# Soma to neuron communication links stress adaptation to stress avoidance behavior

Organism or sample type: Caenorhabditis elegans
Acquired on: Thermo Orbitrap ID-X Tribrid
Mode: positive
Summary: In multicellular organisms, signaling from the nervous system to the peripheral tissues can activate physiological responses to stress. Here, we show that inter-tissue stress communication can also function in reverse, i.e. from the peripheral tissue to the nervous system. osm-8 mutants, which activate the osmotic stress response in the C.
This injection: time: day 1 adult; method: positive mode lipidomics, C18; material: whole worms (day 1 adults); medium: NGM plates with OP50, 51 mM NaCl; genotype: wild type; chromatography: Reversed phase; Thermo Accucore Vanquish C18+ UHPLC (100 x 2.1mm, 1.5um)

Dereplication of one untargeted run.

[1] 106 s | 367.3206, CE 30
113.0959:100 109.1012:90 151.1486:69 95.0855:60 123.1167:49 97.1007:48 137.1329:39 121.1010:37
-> Composition C23H43O3+; not identified further.
Annotated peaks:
  95.0855 = C7H11+
  97.1007 = C7H13+
  109.1012 = C8H13+
  113.0959 = C7H13O+
  121.1010 = C9H13+
  123.1167 = C9H15+
  137.1329 = C10H17+
  151.1486 = C11H19+

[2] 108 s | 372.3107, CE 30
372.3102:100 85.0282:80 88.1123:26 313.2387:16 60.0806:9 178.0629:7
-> Composition C21H42NO4+; not identified further. Likely class: Fatty Acyls.
Annotated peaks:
  60.0806 = C3H10N+
  85.0282 = C4H5O2+
  88.1123 = C5H14N+
  372.3102 = C21H42NO4+ (precursor)

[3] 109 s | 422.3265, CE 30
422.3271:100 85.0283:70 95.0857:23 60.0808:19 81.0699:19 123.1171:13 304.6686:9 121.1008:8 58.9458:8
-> Composition C25H44NO4+; not identified further. Likely class: Fatty Acyls.
Annotated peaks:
  60.0808 = C3H10N+
  81.0699 = C6H9+
  85.0283 = C4H5O2+
  95.0857 = C7H11+
  121.1008 = C9H13+
  123.1171 = C9H15+
  422.3271 = C25H44NO4+ (precursor)

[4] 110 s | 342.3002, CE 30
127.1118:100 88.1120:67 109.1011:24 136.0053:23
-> Composition C20H40NO3+; not identified further.
Annotated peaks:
  88.1120 = C5H14N+
  109.1011 = C8H13+
  127.1118 = C8H15O+

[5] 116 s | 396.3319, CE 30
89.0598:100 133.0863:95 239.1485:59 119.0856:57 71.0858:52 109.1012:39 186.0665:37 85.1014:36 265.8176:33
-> C20H46NO6+; most likely C20H42O6 as [M+NH4]+. No structure assigned. Likely class: Organooxygen compounds.
Annotated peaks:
  71.0858 = C5H11+
  85.1014 = C6H13+
  89.0598 = C4H9O2+
  109.1012 = C8H13+
  119.0856 = C9H11+
  133.0863 = C6H13O3+
  239.1485 = C10H23O6+
Ranked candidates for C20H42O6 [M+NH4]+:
  2-[2-[2-[2-(2-decoxyethoxy)ethoxy]ethoxy]ethoxy]ethanol, CCCCCCCCCCOCCOCCOCCOCCOCCO: 0.36
  CCCCCCCCC(C)OCCOCCOCCOCCOCCO: 0.09
  CCCCCCC(C)CCOCCOCCOCCOCCOCCO: 0.04
  CCCCCCCC(C)COCCOCCOCCOCCOCCO: 0.03
  something else: 0.48

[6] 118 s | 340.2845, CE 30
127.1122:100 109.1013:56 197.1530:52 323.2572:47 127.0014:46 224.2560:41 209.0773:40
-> Composition C20H38NO3+; not identified further.
Annotated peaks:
  109.1013 = C8H13+
  127.1122 = C8H15O+
  197.1530 = C12H21O2+
  323.2572 = C20H35O3+

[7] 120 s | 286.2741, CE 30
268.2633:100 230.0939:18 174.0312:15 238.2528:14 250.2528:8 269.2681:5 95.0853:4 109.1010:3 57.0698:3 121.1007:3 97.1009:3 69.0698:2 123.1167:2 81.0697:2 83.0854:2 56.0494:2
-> C17H36NO2+; most likely C17H35NO2 as [M+H]+. No structure assigned. Likely class: Organooxygen compounds.
Annotated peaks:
  95.0853 = C7H11+
  238.2528 = C16H32N+
  250.2528 = C17H32N+
  268.2633 = C17H34NO+

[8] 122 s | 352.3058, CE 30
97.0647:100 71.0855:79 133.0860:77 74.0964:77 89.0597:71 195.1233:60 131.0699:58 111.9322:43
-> Composition C18H42NO5+; not identified further. Likely class: Organooxygen compounds.
Annotated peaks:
  71.0855 = C5H11+
  97.0647 = C6H9O+
  131.0699 = C6H11O3+
  195.1233 = C8H19O5+

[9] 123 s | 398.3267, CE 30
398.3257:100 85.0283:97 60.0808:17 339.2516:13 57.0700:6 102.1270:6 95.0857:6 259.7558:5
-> Lipid: CAR 16:1 (C23H43NO4, [M+H]+). The chain is known only by its carbons and double bonds.
Annotated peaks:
  57.0700 = C4H9+
  60.0808 = C3H10N+
  85.0283 = C4H5O2+
  95.0857 = C7H11+
  102.1270 = C6H16N+
  339.2516 = C20H35O4+
  398.3257 = C23H44NO4+ (precursor)

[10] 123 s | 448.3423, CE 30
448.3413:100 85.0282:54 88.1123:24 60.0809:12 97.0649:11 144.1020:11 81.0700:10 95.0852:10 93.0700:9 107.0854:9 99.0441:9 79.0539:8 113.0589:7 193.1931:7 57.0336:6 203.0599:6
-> Composition C27H46NO4+; not identified further.
Annotated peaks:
  57.0336 = C3H5O+
  60.0809 = C3H10N+
  79.0539 = C6H7+
  81.0700 = C6H9+
  85.0282 = C4H5O2+
  88.1123 = C5H14N+
  93.0700 = C7H9+
  95.0852 = C7H11+
  97.0649 = C6H9O+
  99.0441 = C5H7O2+
  107.0854 = C8H11+
  113.0589 = C6H9O2+
  144.1020 = C7H14NO2+
  448.3413 = C27H46NO4+ (precursor)

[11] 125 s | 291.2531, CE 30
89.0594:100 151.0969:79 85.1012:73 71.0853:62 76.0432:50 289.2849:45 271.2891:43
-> C16H35O4+; most likely C16H34O4 as [M+H]+. No structure assigned.
Annotated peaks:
  71.0853 = C5H11+
  85.1012 = C6H13+
  151.0969 = C6H15O4+
Ranked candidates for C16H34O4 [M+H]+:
  2-[2-(2-decoxyethoxy)ethoxy]ethanol, CCCCCCCCCCOCCOCCOCCO: 0.43
  2-[2-[2-(3-methylnonoxy)ethoxy]ethoxy]ethanol, CCCCCCC(C)CCOCCOCCOCCO: 0.04
  something else: 0.53

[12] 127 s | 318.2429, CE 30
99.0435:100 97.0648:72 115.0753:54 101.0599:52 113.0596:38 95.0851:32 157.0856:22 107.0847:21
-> Composition C20H32NO2+; not identified further.
Annotated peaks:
  95.0851 = C7H11+
  97.0648 = C6H9O+
  99.0435 = C5H7O2+
  101.0599 = C5H9O2+
  107.0847 = C8H11+
  113.0596 = C6H9O2+
  115.0753 = C6H11O2+
